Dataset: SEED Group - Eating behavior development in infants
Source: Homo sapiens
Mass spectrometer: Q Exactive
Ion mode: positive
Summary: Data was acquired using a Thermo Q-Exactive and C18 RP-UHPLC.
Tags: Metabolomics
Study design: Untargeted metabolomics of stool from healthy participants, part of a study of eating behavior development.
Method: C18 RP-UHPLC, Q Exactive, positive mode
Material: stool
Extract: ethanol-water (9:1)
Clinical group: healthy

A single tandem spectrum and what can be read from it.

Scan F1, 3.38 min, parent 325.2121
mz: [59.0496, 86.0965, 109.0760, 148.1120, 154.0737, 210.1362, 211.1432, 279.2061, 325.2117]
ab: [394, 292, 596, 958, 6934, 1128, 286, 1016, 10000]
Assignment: Tentative composition C17H29N2O4+.
Peaks: 59.0496 C3H7O+; 86.0965 C5H12N+; 109.0760 C6H9N2+; 148.1120 C10H14N+; 154.0737 C7H10N2O2+•; 210.1362 C11H18N2O2+•; 211.1432 C11H19N2O2+; 279.2061 C16H27N2O2+ (loss of CH2O2); 325.2117 C17H29N2O4+ precursor
